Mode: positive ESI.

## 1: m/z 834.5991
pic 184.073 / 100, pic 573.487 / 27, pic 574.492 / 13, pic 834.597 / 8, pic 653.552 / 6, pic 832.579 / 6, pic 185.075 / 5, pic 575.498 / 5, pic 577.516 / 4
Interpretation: Ion C48H85NO8P+, likely [M+H]+ of C48H84NO8P; structure open. Likely class: Glycerophospholipids. RT = 9.4 min.
Peak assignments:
m/z 184.073 C5H15NO4P+
m/z 573.487 C37H65O4+
m/z 577.516 C37H69O4+
m/z 834.597 precursor

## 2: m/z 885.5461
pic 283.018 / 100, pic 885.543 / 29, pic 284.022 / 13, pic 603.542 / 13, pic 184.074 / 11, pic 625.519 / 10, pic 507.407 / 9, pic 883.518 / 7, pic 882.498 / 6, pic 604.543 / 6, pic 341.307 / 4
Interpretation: [M+Na]+ of PI 36:2, C45H83O13P. RT = 7.9 min.
Peak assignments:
m/z 283.018 C6H13NaO9P+
m/z 625.519 C41H69O4+
m/z 885.543 precursor

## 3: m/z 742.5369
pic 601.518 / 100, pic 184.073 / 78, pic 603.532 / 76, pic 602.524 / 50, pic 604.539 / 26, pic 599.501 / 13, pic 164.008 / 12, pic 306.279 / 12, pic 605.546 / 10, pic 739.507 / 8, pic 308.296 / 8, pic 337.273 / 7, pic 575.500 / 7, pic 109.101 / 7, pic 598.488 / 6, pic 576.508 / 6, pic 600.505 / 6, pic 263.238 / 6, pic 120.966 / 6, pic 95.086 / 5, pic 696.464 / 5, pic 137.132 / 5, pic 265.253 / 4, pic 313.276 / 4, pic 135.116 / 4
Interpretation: Composition C41H77NO8P+; not identified further. Likely class: Glycerophospholipids. RT = 8.9 min.
Peak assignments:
m/z 95.086 C7H11+
m/z 109.101 C8H13+
m/z 135.116 C10H15+
m/z 137.132 C10H17+
m/z 184.073 C5H15NO4P+
m/z 265.253 C18H33O+
m/z 306.279 C20H36NO+
m/z 337.273 C21H37O3+
m/z 599.501 C39H67O4+
m/z 601.518 C39H69O4+
m/z 603.532 C39H71O4+
m/z 604.539 C39H72O4+•

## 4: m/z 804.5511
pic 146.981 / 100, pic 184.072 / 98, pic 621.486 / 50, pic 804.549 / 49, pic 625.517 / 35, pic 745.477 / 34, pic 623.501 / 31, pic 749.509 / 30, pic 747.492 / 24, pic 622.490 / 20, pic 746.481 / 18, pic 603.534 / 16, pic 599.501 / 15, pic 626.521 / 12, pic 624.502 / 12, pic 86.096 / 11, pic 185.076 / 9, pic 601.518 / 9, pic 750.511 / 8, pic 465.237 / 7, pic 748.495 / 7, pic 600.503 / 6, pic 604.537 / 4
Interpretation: Composition C44H80NNaO8P+; not identified further. Likely class: Glycerophospholipids. RT = 9.3 min.
Peak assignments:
m/z 86.096 C5H12N+
m/z 146.981 C2H5NaO4P+
m/z 603.534 C39H71O4+
m/z 745.477 C41H71NaO8P+ loss of C3H9N
m/z 746.481 C41H72NaO8P+•
m/z 747.492 C41H73NaO8P+ loss of C3H7N
m/z 804.549 precursor

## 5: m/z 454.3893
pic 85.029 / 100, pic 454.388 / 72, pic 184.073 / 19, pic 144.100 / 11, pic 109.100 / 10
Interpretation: Composition C27H52NO4+; not identified further. Likely class: Fatty Acyls. RT = 8.3 min.
Peak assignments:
m/z 85.029 C4H5O2+
m/z 184.073 C9H12O4+•
m/z 454.388 precursor

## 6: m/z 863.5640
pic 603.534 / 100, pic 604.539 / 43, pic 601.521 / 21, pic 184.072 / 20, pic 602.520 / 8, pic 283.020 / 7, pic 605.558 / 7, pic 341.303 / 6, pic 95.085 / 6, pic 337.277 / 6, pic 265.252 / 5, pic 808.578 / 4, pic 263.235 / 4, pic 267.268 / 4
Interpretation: Ion C45H84O13P+, likely [M+H]+ of C45H83O13P; structure open. Likely class: Glycerophospholipids. RT = 7.9 min.
Peak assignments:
m/z 95.085 C7H11+
m/z 184.072 C9H12O4+•
m/z 265.252 C18H33O+
m/z 267.268 C18H35O+
m/z 283.020 C8H12O9P+
m/z 341.303 C21H41O3+
m/z 603.534 C39H71O4+

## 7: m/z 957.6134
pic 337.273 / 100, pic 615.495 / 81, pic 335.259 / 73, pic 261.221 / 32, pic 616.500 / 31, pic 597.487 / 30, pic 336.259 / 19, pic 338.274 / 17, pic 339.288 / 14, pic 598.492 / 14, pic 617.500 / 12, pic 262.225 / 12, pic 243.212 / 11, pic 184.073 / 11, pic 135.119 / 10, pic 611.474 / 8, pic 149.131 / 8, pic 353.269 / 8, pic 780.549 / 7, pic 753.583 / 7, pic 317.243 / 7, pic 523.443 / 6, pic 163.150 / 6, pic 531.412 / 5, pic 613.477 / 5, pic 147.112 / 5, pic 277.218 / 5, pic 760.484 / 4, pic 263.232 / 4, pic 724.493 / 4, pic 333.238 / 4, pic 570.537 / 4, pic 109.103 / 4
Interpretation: Unknown. RT = 9.0 min

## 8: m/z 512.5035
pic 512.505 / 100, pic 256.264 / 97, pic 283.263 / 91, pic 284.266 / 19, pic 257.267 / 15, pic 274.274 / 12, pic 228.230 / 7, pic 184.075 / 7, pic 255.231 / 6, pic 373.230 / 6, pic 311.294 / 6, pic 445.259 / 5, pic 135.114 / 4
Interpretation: Composition C32H66NO3+; not identified further. Likely class: Fatty Acyls. RT = 9.4 min.
Peak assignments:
m/z 255.231 C16H31O2+
m/z 256.264 C16H34NO+
m/z 274.274 C16H36NO2+
m/z 283.263 C18H35O2+
m/z 311.294 C20H39O2+
m/z 512.505 precursor

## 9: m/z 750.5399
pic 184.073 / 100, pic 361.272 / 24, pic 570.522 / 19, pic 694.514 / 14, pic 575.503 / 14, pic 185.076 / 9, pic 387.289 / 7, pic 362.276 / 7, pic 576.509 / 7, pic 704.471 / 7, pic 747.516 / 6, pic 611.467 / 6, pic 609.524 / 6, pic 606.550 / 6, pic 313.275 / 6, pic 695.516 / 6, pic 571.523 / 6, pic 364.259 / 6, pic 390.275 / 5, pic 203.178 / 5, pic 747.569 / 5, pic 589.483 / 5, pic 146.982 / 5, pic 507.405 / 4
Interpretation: Composition C43H77NO7P+; not identified further. Likely class: Glycerophospholipids. RT = 9.1 min.
Peak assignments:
m/z 184.073 C5H15NO4P+
m/z 361.272 C23H37O3+
m/z 364.259 C18H39NO4P+
m/z 387.289 C25H39O3+
m/z 390.275 C20H41NO4P+
m/z 570.522 C38H68NO2+
m/z 575.503 C37H67O4+
m/z 609.524 C41H69O3+
m/z 694.514 C40H73NO6P+ loss of C3H4O

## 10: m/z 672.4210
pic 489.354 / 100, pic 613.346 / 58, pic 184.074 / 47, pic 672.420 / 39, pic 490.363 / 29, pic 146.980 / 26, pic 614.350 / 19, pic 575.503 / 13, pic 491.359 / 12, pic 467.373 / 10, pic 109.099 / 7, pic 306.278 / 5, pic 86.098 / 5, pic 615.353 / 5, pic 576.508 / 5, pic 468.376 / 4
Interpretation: [M+Na]+ of PC 25:1;O, C33H64NO9P. RT = 8.1 min.
Peak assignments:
m/z 146.980 C3HNO6+•
m/z 467.373 C28H51O5+
m/z 489.354 C28H50NaO5+
m/z 613.346 C30H55NaO9P+ loss of C3H9N
m/z 672.420 precursor

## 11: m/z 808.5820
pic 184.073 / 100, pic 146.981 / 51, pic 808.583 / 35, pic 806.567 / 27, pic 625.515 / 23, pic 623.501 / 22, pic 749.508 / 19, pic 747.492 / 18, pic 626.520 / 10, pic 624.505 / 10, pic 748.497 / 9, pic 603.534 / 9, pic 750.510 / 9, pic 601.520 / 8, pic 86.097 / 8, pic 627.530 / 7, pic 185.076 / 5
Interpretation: Composition C44H84NNaO8P+; not identified further. Likely class: Glycerophospholipids. Another ion of the same compound would help confirm this. RT = 9.0 min.
Peak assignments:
m/z 86.097 C5H12N+
m/z 146.981 C2H5NaO4P+
m/z 603.534 C39H71O4+
m/z 627.530 C39H72NaO4+
m/z 749.508 C41H75NaO8P+ loss of C3H9N
m/z 808.583 precursor

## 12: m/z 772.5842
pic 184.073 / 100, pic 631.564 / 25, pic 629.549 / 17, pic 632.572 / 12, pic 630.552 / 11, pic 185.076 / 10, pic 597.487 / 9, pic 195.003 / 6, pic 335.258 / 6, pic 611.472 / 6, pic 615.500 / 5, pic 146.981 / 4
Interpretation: Composition C43H83NO8P+; not identified further. Likely class: Glycerophospholipids. RT = 9.1 min.
Peak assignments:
m/z 184.073 C5H15NO4P+
m/z 335.258 C21H35O3+
m/z 629.549 C41H73O4+
m/z 631.564 C41H75O4+
m/z 632.572 C37H79NO4P+

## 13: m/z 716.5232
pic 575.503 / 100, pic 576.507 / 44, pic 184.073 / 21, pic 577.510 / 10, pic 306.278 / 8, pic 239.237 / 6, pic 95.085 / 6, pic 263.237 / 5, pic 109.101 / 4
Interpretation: Composition C39H75NO8P+; not identified further. Likely class: Glycerophospholipids. RT = 8.7 min.
Peak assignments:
m/z 95.085 C7H11+
m/z 109.101 C8H13+
m/z 184.073 C5H15NO4P+
m/z 239.237 C16H31O+
m/z 263.237 C18H31O+
m/z 306.278 C20H36NO+
m/z 575.503 C37H67O4+

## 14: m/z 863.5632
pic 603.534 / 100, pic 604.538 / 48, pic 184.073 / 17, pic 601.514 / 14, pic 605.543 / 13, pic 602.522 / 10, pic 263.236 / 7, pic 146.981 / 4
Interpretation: Ion C45H84O13P+, likely [M+H]+ of C45H83O13P; structure open. Likely class: Glycerophospholipids. RT = 8.5 min.
Peak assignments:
m/z 184.073 C9H12O4+•
m/z 263.236 C18H31O+
m/z 603.534 C39H71O4+

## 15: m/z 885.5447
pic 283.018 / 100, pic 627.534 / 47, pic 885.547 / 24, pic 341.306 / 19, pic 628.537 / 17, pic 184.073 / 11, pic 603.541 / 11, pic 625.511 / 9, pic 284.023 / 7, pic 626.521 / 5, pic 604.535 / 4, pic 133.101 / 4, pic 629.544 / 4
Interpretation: [M+Na]+ of PI 36:2, C45H83O13P. RT = 8.8 min.
Peak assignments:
m/z 133.101 C10H13+
m/z 184.073 C9H12O4+•
m/z 283.018 C6H13NaO9P+
m/z 341.306 C21H41O3+
m/z 629.544 C39H74NaO4+
m/z 885.547 precursor

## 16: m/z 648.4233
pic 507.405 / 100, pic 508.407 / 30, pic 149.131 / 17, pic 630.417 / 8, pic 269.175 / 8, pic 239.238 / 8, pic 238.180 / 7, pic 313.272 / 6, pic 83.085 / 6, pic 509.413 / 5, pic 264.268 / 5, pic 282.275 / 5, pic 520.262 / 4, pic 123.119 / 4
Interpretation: Composition C33H63NO9P+; not identified further. Likely class: Glycerophospholipids. RT = 8.5 min.
Peak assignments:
m/z 83.085 C6H11+
m/z 238.180 C14H24NO2+
m/z 264.268 C18H34N+
m/z 269.175 C15H25O4+
m/z 313.272 C19H37O3+
m/z 507.405 C31H55O5+

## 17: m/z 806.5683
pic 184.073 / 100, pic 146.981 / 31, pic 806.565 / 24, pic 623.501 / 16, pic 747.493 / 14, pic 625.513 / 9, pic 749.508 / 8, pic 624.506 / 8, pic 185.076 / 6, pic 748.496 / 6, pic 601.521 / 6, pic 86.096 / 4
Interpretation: Ion C46H81NO8P+, likely [M+H]+ of C46H80NO8P; structure open. Likely class: Glycerophospholipids. RT = 8.6 min.
Peak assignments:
m/z 86.096 C5H12N+
m/z 184.073 C5H15NO4P+
m/z 625.513 C34H74O7P+
m/z 747.493 C43H72O8P+ loss of C3H9N
m/z 749.508 C43H74O8P+ loss of C3H7N
m/z 806.565 precursor

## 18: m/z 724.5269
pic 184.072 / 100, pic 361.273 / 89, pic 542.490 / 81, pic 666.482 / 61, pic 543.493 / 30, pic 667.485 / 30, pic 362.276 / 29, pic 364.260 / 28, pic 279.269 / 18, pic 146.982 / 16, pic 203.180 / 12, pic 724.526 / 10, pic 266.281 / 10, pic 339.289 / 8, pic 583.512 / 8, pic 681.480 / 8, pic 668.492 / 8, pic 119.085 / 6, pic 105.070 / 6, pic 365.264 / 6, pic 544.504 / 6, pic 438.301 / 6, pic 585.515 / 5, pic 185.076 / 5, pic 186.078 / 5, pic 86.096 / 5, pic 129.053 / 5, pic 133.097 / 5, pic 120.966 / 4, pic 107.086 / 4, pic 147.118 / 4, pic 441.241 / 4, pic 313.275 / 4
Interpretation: Composition C41H75NO7P+; not identified further. Likely class: Glycerophospholipids. RT = 8.8 min.
Peak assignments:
m/z 86.096 C5H12N+
m/z 105.070 C8H9+
m/z 107.086 C8H11+
m/z 119.085 C9H11+
m/z 184.072 C5H15NO4P+
m/z 279.269 C19H35O+
m/z 339.289 C21H39O3+
m/z 361.273 C23H37O3+
m/z 364.260 C18H39NO4P+
m/z 666.482 C38H69NO6P+ loss of C3H6O
m/z 724.526 precursor

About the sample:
Source given for the study: food metagenome
Mass spectrometer: maXis
Preparation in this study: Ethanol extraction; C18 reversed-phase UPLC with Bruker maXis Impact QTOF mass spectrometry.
Material: food
Method: C18 RP-UPLC, Bruker maXis Impact QTOF
Extract: ethanol
Data set: ONR - Human Diet - QTOF
